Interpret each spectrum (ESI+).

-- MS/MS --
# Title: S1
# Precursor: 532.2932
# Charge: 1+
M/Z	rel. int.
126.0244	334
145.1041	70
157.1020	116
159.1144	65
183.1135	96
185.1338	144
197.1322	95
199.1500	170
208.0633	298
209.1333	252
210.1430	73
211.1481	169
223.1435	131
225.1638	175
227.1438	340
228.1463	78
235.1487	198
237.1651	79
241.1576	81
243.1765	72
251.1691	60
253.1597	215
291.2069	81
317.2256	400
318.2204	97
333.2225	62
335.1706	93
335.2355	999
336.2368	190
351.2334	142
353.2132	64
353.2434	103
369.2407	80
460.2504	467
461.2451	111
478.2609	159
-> Likely formula C26H45NO8S ([M+H]+, ion C26H46NO8S+). Elutes at 3.6 min.
Structure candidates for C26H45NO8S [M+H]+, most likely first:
4% CC(CCC(=O)NCCS(=O)(=O)O)C1CCC2(O)C3C(O)CC4CC(O)CC(O)C4(C)C3CCC12C
3% CC(CCC(=O)NCCS(=O)(=O)O)C1CCC2C3C(O)C(O)C4CC(O)CCC4(C)C3CC(O)C12C (in silico)
3% CC(CCC(=O)NCCS(=O)(=O)O)C1CCC2C3C(O)CC4CC(O)CC(O)C4(C)C3CC(O)C12C (in silico)
90% not listed
Assigned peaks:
478.2609: C26H40NO5S+ (loss of 3 H2O)
460.2504: C26H38NO4S+ (loss of H8O4)
369.2407: C24H33O3+
335.2355: C24H31O+
335.1706: C15H27O8+
318.2204: C23H28N+
317.2256: C24H29+
251.1691: C12H27O3S+
241.1576: C17H21O+
235.1487: C18H19+
227.1438: C16H19O+
225.1638: C17H21+
211.1481: C16H19+
209.1333: C16H17+
208.0633: C7H14NO4S+
197.1322: C15H17+
157.1020: C12H13+
145.1041: C8H17S+

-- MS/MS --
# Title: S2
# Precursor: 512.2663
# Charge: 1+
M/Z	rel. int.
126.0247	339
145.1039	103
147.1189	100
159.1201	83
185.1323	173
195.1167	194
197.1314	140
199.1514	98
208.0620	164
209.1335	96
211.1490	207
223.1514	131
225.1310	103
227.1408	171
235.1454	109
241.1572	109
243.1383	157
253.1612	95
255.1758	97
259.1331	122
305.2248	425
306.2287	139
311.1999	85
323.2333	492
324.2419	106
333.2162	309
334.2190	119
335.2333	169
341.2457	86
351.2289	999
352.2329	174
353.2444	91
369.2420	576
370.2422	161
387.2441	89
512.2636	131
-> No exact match. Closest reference: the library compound, CC(CCC(=O)NCCS(=O)(=O)O)C1CCC2C3C(=O)CC4CC(=O)CCC4(C)C3CC(=O)C12C ([M+H]+ 510.2520), shifted by +2.0157 (+H2). Formula C26H41NO7S, [M+H]+. The formula is firmer than the structure. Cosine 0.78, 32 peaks. Elutes at 3.8 min.
Assigned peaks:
512.2636: C26H42NO7S+ precursor
370.2422: C20H36NO3S+
351.2289: C24H31O2+
341.2457: C23H33O2+
311.1999: C21H27O2+
305.2248: C23H29+
259.1331: C16H19O3+
243.1383: C16H19O2+
241.1572: C17H21O+
227.1408: C16H19O+
211.1490: C16H19+
209.1335: C16H17+
199.1514: C12H23S+
197.1314: C15H17+
195.1167: C15H15+
185.1323: C14H17+
159.1201: C9H19S+
147.1189: C8H19S+
145.1039: C8H17S+

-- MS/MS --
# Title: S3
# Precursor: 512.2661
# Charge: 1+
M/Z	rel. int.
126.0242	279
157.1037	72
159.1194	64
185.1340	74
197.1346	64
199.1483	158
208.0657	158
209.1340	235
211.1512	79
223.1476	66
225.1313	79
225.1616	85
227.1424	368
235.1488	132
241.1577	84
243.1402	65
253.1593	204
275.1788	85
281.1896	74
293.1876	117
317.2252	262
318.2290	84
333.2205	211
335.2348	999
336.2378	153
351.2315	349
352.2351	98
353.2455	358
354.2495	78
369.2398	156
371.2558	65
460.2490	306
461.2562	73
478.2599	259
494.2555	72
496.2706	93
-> Level 3: related to the [M+H]+ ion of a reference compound, CC(CCC(=O)NCCS(=O)(=O)O)C1CCC2C3C(O)CC4CC(=O)CCC4(C)C3CC(O)C12C, with -H2 (-2.0157 Da). So [M+H]+ of C26H41NO7S. Suggests two fewer hydrogens (one more ring or double bond). The scaffold is a hypothesis. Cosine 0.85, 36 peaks. Elutes at 3.9 min.
Assigned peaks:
353.2455: C24H33O2+
335.2348: C24H31O+
333.2205: C24H29O+
317.2252: C24H29+
281.1896: C20H25O+
275.1788: C21H23+
241.1577: C17H21O+
235.1488: C18H19+
227.1424: C16H19O+
225.1616: C17H21+
223.1476: C17H19+
211.1512: C13H23S+
208.0657: C7H14NO4S+
199.1483: C15H19+
197.1346: C12H21S+
159.1194: C9H19S+
157.1037: C9H17S+

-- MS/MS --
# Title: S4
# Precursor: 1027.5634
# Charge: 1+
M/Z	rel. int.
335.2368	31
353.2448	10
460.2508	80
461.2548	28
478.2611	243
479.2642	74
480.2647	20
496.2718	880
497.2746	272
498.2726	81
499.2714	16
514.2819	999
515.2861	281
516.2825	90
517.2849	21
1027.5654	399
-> The ion is C52H87N2O14S2+. Class: Steroids and steroid derivatives. Elutes at 4.0 min.

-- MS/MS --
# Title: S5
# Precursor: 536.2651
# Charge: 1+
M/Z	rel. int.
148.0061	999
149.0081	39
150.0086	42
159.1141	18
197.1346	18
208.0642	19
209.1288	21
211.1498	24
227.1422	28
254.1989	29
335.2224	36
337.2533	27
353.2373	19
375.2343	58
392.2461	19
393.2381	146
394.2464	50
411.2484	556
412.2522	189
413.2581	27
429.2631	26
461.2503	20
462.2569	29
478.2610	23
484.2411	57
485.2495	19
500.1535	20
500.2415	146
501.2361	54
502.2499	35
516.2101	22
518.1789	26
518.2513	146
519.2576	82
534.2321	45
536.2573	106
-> The ion is C26H43NNaO7S+. Class: Steroids and steroid derivatives. Elutes at 4.0 min.
Assigned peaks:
518.2513: C26H41NNaO6S+ (loss of H2O)
484.2411: C24H38NO7S+ (loss of C2H5Na)
411.2484: C24H36NaO4+
148.0061: C4H6NO3S+

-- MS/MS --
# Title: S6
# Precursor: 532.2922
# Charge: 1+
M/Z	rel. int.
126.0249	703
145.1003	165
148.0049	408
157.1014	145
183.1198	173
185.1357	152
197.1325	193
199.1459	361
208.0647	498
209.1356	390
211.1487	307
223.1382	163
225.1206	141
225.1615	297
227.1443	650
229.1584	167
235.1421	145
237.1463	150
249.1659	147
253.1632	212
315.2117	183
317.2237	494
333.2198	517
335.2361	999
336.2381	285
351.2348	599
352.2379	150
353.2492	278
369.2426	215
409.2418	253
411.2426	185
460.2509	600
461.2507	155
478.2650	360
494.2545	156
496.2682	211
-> Likely formula C26H45NO8S ([M+H]+, ion C26H46NO8S+). Class: Steroids and steroid derivatives. Elutes at 4.1 min.
Structure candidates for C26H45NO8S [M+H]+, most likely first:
4% CC(CCC(=O)NCCS(=O)(=O)O)C1CCC2(O)C3C(O)CC4CC(O)CC(O)C4(C)C3CCC12C
3% CC(CCC(=O)NCCS(=O)(=O)O)C1CCC2C3C(O)C(O)C4CC(O)CCC4(C)C3CC(O)C12C (in silico)
3% CC(CCC(=O)NCCS(=O)(=O)O)C1CCC2C3C(O)CC4CC(O)CC(O)C4(C)C3CC(O)C12C (in silico)
90% not listed
Assigned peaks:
496.2682: C26H42NO6S+ (loss of 2 H2O)
478.2650: C26H40NO5S+ (loss of 3 H2O)
460.2509: C26H38NO4S+ (loss of H8O4)
411.2426: C19H39O7S+
409.2418: C23H37O4S+
335.2361: C24H31O+
333.2198: C24H29O+
317.2237: C24H29+
237.1463: C14H21O3+
229.1584: C16H21O+
225.1615: C17H21+
211.1487: C16H19+
209.1356: C13H21S+
208.0647: C7H14NO4S+
197.1325: C15H17+
185.1357: C11H21S+
183.1198: C11H19S+
157.1014: C12H13+
148.0049: C4H6NO3S+
145.1003: C11H13+

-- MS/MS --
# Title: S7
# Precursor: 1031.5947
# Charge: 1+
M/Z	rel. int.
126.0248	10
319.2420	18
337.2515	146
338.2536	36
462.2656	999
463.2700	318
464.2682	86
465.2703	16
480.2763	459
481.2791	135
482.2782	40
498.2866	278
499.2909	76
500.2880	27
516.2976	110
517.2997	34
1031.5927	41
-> The ion is C52H91N2O14S2+. Elutes at 4.3 min.
Structure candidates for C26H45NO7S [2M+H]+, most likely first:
30% Taurocholic acid, CC(CCC(=O)NCCS(=O)(=O)O)C1CCC2C3C(O)CC4CC(O)CCC4(C)C3CC(O)C12C
3% CC1CC(O)CC2CC(O)C3C(CC(O)C4(C)C(C(C)CCC(=O)NCCS(=O)(=O)O)CCC34)C12
67% not listed

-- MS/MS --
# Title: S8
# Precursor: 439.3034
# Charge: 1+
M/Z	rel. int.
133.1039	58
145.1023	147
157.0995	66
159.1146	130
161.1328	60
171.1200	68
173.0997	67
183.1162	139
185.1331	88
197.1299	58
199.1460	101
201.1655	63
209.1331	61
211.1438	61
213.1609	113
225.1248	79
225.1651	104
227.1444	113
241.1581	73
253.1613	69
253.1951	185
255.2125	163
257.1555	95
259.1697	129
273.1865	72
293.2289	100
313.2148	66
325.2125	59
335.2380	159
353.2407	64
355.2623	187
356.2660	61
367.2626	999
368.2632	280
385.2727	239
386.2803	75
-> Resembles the [M+H]+ spectrum of 3alpha,6beta,7beta,12alpha-Tetrahydroxy-5beta-cholan-24-oic Acid (CC(CCC(=O)O)C1CCC2C3C(O)C(O)C4CC(O)CCC4(C)C3CC(O)C12C, m/z 425.2898); the precursor differs by +CH2. Ion C25H43O6+, neutral C25H42O6. The scaffold is a hypothesis. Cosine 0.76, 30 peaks. Elutes at 5.0 min.
Assigned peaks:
385.2727: C25H37O3+ (loss of 3 H2O)
367.2626: C25H35O2+ (loss of H8O4)
355.2623: C24H35O2+ (loss of CH8O4)
335.2380: C24H31O+
241.1581: C17H21O+
227.1444: C16H19O+
225.1651: C17H21+
209.1331: C16H17+
199.1460: C15H19+
185.1331: C14H17+
183.1162: C14H15+
161.1328: C12H17+
157.0995: C12H13+
145.1023: C11H13+

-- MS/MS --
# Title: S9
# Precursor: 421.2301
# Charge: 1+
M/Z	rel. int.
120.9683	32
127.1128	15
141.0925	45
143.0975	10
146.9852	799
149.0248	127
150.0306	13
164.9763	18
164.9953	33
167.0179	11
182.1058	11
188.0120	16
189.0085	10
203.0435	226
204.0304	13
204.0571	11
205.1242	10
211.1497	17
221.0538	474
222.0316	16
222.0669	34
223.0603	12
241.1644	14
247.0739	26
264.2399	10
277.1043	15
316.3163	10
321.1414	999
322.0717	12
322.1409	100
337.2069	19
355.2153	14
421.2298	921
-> The ion is C18H39NaO7P+. Class: Organic phosphoric acids and derivatives. Elutes at 6.2 min.
Assigned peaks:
421.2298: C18H39NaO7P+ precursor
321.1414: C12H27NaO6P+
203.0435: C6H13NaO4P+
146.9852: C4H4O4P+
141.0925: C8H13O2+

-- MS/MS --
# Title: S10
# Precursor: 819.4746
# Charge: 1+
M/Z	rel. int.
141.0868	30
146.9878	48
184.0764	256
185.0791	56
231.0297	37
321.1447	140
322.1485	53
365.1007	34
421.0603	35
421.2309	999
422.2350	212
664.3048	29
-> The ion is C36H78NaO14P2+. Elutes at 6.2 min.

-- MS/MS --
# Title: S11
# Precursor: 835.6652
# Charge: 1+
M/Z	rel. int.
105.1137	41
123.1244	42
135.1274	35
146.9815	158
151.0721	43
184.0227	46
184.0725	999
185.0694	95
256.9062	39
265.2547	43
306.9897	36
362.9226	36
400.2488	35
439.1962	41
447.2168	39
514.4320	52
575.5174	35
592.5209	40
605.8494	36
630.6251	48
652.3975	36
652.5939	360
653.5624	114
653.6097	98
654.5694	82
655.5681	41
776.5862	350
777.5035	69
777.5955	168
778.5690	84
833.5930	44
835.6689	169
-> The ion is C47H93N2NaO6P+. Class: Sphingolipids. Elutes at 8.0 min.
Assigned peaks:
835.6689: C47H93N2NaO6P+ precursor
777.5955: C43H83N2NaO6P+ (loss of C4H10)
776.5862: C44H84NNaO6P+ (loss of C3H9N)
514.4320: C28H62NNaO3P+
265.2547: C18H33O+

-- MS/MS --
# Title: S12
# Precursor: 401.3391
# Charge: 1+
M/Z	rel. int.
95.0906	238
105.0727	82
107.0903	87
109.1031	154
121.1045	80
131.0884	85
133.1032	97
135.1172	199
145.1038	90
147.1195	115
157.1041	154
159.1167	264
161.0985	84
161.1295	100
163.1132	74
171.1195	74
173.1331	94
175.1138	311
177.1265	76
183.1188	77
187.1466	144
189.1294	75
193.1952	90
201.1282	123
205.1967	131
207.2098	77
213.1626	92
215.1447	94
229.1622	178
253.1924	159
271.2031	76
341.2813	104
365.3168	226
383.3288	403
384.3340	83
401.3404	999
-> The ion is C27H45O2+. Elutes at 8.0 min.
Structure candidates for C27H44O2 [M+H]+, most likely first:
28% 7-Oxocholesterol, CC(C)CCCC(C)C1CCC2C3C(=O)C=C4CC(O)CCC4(C)C3CCC12C
12% Calcidiol, C=C1CCC(O)CC1=CC=C1CCCC2(C)C1CCC2C(C)CCCC(C)(C)O
4% CC(C)CCCC(C)C1C2OC2C2C3CC=C4CC(O)CCC4(C)C3CCC12C
56% not listed
Assigned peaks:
401.3404: C27H45O2+ precursor
383.3288: C27H43O+ (loss of H2O)
365.3168: C27H41+ (loss of 2 H2O)
341.2813: C24H37O+ (loss of C3H8O)
271.2031: C19H27O+
215.1447: C15H19O+
213.1626: C16H21+
207.2098: C15H27+
205.1967: C15H25+
201.1282: C14H17O+
193.1952: C14H25+
189.1294: C13H17O+
187.1466: C14H19+
177.1265: C12H17O+
173.1331: C13H17+
163.1132: C11H15O+
159.1167: C12H15+
135.1172: C10H15+

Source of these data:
Source given for the study: animalia
MS platform: maXis
Preparation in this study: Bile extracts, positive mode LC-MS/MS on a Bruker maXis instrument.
Material: bile
Method: positive mode LC-MS/MS, maXis
Project: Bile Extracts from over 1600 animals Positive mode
Tags: Bile Acids, Animals, Bile Salts
